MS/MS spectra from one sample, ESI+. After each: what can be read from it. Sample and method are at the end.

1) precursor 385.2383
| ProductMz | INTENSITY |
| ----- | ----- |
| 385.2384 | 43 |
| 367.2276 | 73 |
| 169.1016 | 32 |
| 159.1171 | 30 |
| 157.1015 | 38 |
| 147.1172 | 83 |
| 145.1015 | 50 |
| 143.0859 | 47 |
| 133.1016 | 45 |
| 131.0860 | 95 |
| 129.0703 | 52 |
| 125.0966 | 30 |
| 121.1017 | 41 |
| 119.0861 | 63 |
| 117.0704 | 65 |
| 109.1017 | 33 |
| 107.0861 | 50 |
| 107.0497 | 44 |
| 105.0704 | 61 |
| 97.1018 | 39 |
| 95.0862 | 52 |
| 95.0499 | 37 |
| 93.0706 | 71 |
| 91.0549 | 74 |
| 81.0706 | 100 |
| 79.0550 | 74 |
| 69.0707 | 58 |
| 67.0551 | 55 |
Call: The ion is C24H33O4+. (p = 1.00). Retention 12.8 min.
Fragment ions: 67.0551: C5H7+ | 69.0707: C5H9+ | 79.0550: C6H7+ | 81.0706: C6H9+ | 91.0549: C7H7+ | 93.0706: C7H9+ | 95.0499: C6H7O+ | 95.0862: C7H11+ | 97.1018: C7H13+ | 105.0704: C8H9+ | 107.0497: C7H7O+ | 107.0861: C8H11+ | 109.1017: C8H13+ | 117.0704: C9H9+ | 119.0861: C9H11+ | 121.1017: C9H13+ | 125.0966: C8H13O+ | 129.0703: C10H9+ | 131.0860: C10H11+ | 133.1016: C10H13+ | 143.0859: C11H11+ | 145.1015: C11H13+ | 147.1172: C11H15+ | 157.1015: C12H13+ | 159.1171: C12H15+ | 169.1016: C13H13+ | 367.2276: C24H31O3+ | 385.2384: C24H33O4+ (precursor)

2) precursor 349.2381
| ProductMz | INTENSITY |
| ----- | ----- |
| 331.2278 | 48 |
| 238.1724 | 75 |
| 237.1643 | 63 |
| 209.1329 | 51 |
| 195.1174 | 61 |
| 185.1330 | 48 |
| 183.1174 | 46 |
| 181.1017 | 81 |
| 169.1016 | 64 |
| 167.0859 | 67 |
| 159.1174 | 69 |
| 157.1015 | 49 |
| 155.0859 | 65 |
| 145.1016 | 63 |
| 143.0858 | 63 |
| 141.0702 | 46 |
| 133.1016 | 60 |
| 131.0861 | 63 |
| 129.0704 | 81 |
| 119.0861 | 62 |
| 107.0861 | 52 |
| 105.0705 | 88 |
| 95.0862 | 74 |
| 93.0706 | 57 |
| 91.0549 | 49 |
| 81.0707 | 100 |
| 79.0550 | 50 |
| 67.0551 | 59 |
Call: The ion is C21H33O4+. (p = 0.99). Retention 12.8 min.
Fragment ions: 67.0551: C5H7+ | 79.0550: C6H7+ | 81.0707: C6H9+ | 91.0549: C7H7+ | 93.0706: C7H9+ | 95.0862: C7H11+ | 105.0705: C8H9+ | 107.0861: C8H11+ | 119.0861: C9H11+ | 129.0704: C10H9+ | 131.0861: C10H11+ | 133.1016: C10H13+ | 141.0702: C11H9+ | 143.0858: C11H11+ | 145.1016: C11H13+ | 155.0859: C12H11+ | 157.1015: C12H13+ | 159.1174: C12H15+ | 167.0859: C13H11+ | 169.1016: C13H13+ | 181.1017: C14H13+ | 183.1174: C14H15+ | 185.1330: C14H17+ | 237.1643: C18H21+ | 238.1724: C18H22+• | 331.2278: C21H31O3+

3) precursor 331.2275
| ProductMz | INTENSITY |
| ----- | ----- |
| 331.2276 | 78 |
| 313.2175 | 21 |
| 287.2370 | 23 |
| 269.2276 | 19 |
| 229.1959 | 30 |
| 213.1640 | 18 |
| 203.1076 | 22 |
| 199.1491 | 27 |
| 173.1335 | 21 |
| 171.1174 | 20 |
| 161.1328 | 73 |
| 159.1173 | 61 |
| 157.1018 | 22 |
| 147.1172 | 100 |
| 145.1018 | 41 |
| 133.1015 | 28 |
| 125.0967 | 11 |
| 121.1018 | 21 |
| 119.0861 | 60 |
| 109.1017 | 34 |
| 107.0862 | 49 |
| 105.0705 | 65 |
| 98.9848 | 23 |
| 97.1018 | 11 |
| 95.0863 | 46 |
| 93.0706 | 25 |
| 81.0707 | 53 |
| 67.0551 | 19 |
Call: The ion is C21H31O3+. (p = 0.99). Retention 12.8 min.
Fragment ions: 67.0551: C5H7+ | 81.0707: C6H9+ | 93.0706: C7H9+ | 95.0863: C7H11+ | 97.1018: C7H13+ | 105.0705: C8H9+ | 107.0862: C8H11+ | 109.1017: C8H13+ | 119.0861: C9H11+ | 121.1018: C9H13+ | 125.0967: C8H13O+ | 133.1015: C10H13+ | 145.1018: C11H13+ | 147.1172: C11H15+ | 157.1018: C12H13+ | 159.1173: C12H15+ | 161.1328: C12H17+ | 171.1174: C13H15+ | 173.1335: C13H17+ | 199.1491: C15H19+ | 203.1076: C13H15O2+ | 213.1640: C16H21+ | 229.1959: C17H25+ | 269.2276: C20H29+ | 313.2175: C21H29O2+ | 331.2276: C21H31O3+ (precursor)

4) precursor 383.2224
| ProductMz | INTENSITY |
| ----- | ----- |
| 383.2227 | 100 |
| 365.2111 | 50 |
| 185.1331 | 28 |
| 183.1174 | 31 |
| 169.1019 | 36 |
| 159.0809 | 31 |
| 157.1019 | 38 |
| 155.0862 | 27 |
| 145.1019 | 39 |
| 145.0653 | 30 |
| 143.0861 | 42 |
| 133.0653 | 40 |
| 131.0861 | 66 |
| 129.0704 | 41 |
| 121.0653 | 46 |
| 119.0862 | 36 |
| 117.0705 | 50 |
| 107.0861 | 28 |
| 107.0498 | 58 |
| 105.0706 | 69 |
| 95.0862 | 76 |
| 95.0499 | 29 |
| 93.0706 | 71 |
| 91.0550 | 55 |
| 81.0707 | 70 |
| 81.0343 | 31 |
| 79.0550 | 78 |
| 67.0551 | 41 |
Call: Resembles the [M+H]+ spectrum of Bufarenogin (CC12CCC(O)CC1CCC1C2C(=O)C(O)C2(C)C(c3ccc(=O)oc3)CCC12O, m/z 417.2272); the precursor differs by -H2O2. 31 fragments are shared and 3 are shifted. Ion C24H31O4+, neutral C24H30O4. The link is tentative. Retention 12.9 min.
Fragment ions: 67.0551: C5H7+ | 79.0550: C6H7+ | 81.0707: C6H9+ | 91.0550: C7H7+ | 93.0706: C7H9+ | 95.0499: C6H7O+ | 95.0862: C7H11+ | 105.0706: C8H9+ | 107.0498: C7H7O+ | 107.0861: C8H11+ | 117.0705: C9H9+ | 119.0862: C9H11+ | 121.0653: C8H9O+ | 129.0704: C10H9+ | 131.0861: C10H11+ | 133.0653: C9H9O+ | 143.0861: C11H11+ | 145.0653: C10H9O+ | 145.1019: C11H13+ | 155.0862: C12H11+ | 157.1019: C12H13+ | 159.0809: C11H11O+ | 169.1019: C13H13+ | 183.1174: C14H15+ | 383.2227: C24H31O4+ (precursor)

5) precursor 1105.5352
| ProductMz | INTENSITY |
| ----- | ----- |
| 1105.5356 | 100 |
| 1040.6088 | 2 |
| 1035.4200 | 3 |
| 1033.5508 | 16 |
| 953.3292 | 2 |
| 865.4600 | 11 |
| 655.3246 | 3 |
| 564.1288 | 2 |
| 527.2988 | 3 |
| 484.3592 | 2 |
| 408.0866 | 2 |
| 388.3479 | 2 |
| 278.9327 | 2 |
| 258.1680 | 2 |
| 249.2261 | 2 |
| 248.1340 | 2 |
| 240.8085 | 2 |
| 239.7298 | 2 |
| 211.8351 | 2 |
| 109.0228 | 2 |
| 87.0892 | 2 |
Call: The ion is C55H74N10NaO13+. Another ion of the same compound would help confirm this. (p = 0.91). Retention 12.8 min.
Fragment ions: 248.1340: C6H19N5NaO4+ | 1033.5508: C53H74N10NaO10+ | 1105.5356: C55H74N10NaO13+ (precursor)

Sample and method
Sample origin: Bacillus amyloliquefaciens
Mass spectrometer: Q Exactive
Preparation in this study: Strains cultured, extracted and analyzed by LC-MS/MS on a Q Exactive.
Strain: GZYCT-4
Dataset: Tiny Earth JGI strains Batch 1
